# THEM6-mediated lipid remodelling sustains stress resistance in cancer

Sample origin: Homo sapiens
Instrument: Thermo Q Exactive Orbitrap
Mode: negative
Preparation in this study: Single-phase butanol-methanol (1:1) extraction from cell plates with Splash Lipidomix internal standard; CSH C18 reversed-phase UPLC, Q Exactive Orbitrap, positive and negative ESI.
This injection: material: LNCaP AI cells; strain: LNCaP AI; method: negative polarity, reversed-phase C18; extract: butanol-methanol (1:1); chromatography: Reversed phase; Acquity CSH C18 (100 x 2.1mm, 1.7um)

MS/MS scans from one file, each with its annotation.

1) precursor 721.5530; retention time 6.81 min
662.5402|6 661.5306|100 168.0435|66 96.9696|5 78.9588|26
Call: Lipid: SM 32:0;O2 (C37H77N2O6P, [M+HCOO]-).
Fragment ions: 661.5306 = C36H74N2O6P- loss of C2H4O2; 168.0435 = C4H11NO4P-; 96.9696 = H2O4P-; 78.9588 = O3P-

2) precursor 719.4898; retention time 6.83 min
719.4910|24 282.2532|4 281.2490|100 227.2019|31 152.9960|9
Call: Lipid: PG 14:0_18:1 (C38H73O10P, [M-H]-).
Fragment ions: 719.4910 = C38H72O10P- precursor; 281.2490 = C18H33O2-; 227.2019 = C14H27O2-; 152.9960 = C3H6O5P-

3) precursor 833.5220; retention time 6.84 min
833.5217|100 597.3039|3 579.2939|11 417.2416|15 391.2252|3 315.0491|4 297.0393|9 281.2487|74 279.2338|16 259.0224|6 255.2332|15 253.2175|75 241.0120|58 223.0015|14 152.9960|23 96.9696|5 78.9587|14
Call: [M-H]- of PI 16:1_18:1, C43H79O13P (rule-based lipid annotation).
Fragment ions: 833.5217 = C43H78O13P- precursor; 597.3039 = C27H50O12P-; 579.2939 = C27H48O11P-; 417.2416 = C21H38O6P-; 391.2252 = C19H36O6P-; 315.0491 = C9H16O10P-; 297.0393 = C9H14O9P-; 281.2487 = C18H33O2-; 279.2338 = C18H31O2-; 259.0224 = C6H12O9P-; 255.2332 = C16H31O2-; 253.2175 = C16H29O2-; 241.0120 = C6H10O8P-; 223.0015 = C6H8O7P-; 152.9960 = C3H6O5P-; 96.9696 = H2O4P-; 78.9587 = O3P-

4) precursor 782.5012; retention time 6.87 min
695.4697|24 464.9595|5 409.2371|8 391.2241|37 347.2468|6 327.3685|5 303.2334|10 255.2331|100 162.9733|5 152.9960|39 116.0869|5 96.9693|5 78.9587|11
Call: Head-group and chain ions give phosphatidylserine: PS 16:0_20:4, C42H74NO10P, [M-H]-.
Fragment ions: 409.2371 = C19H38O7P-; 303.2334 = C20H31O2-; 255.2331 = C16H31O2-; 152.9960 = C3H6O5P-; 96.9693 = H2O4P-; 78.9587 = O3P-

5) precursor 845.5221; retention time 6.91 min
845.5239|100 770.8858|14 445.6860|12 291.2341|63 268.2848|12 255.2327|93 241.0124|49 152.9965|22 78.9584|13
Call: Head-group and chain ions give phosphatidylinositol: PI 16:0_19:3, C44H79O13P, [M-H]-.
Fragment ions: 845.5239 = C44H78O13P- precursor; 291.2341 = C19H31O2-; 255.2327 = C16H31O2-; 241.0124 = C6H10O8P-; 152.9965 = C3H6O5P-; 78.9584 = O3P-

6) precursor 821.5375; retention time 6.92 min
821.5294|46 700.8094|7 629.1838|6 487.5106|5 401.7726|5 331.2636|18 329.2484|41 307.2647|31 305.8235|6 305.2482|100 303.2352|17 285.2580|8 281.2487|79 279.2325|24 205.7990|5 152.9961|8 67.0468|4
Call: phosphatidylglycerol (or its isomer BMP); PG 40:6; C46H79O10P; [M-H]-.
Fragment ions: 821.5294 = C46H78O10P- precursor; 331.2636 = C22H35O2-; 329.2484 = C22H33O2-; 307.2647 = C20H35O2-; 305.2482 = C20H33O2-; 285.2580 = C21H33-; 281.2487 = C18H33O2-; 279.2325 = C18H31O2-; 152.9961 = C3H6O5P-

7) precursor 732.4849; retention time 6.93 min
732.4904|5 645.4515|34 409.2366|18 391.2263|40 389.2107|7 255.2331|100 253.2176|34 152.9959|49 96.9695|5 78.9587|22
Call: PS 16:0_16:1, C38H72NO10P, [M-H]-; phosphatidylserine by its class-specific fragments.
Fragment ions: 732.4904 = C38H71NO10P- precursor; 645.4515 = C35H66O8P- loss of C3H5NO2; 409.2366 = C19H38O7P-; 391.2263 = C19H36O6P-; 389.2107 = C19H34O6P-; 255.2331 = C16H31O2-; 253.2176 = C16H29O2-; 152.9959 = C3H6O5P-; 96.9695 = H2O4P-; 78.9587 = O3P-

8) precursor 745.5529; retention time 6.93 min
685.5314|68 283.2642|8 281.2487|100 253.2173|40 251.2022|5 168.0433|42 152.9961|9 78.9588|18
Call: Fragments are those of a sphingomyelin. Mass fits SM 34:2;O2, C39H77N2O6P, as [M+HCOO]-. Only the total of carbons and double bonds is known.
Fragment ions: 685.5314 = C38H74N2O6P- loss of C2H4O2; 283.2642 = C18H35O2-; 281.2487 = C18H33O2-; 253.2173 = C16H29O2-; 251.2022 = C16H27O2-; 168.0433 = C4H11NO4P-; 152.9961 = C3H6O5P-; 78.9588 = O3P-

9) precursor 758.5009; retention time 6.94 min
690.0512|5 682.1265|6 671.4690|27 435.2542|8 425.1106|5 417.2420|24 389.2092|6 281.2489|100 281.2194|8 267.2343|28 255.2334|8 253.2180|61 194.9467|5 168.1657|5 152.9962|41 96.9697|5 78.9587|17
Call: Lipid: PS 34:2 (C40H74NO10P, [M-H]-). Sum composition; the individual chains are not resolved.
Fragment ions: 417.2420 = C21H38O6P-; 389.2092 = C19H34O6P-; 281.2489 = C18H33O2-; 255.2334 = C16H31O2-; 253.2180 = C16H29O2-; 152.9962 = C3H6O5P-; 96.9697 = H2O4P-; 78.9587 = O3P-

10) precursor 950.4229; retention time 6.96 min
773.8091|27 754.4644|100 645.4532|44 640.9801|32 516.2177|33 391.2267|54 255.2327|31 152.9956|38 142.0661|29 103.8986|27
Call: Unknown.

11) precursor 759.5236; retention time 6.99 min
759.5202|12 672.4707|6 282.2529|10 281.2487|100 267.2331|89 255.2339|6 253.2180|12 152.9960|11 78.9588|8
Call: Lipid: PG 17:1_18:1 (C41H77O10P, [M-H]-).
Fragment ions: 759.5202 = C41H76O10P- precursor; 281.2487 = C18H33O2-; 267.2331 = C17H31O2-; 255.2339 = C16H31O2-; 253.2180 = C16H29O2-; 152.9960 = C3H6O5P-; 78.9588 = O3P-

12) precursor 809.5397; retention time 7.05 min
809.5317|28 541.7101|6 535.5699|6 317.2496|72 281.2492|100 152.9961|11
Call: Level 3: PG 18:1_21:4 | C45H79O10P | [M-H]-. Double-bond positions are not determined.
Fragment ions: 809.5317 = C45H78O10P- precursor; 317.2496 = C21H33O2-; 281.2492 = C18H33O2-; 152.9961 = C3H6O5P-
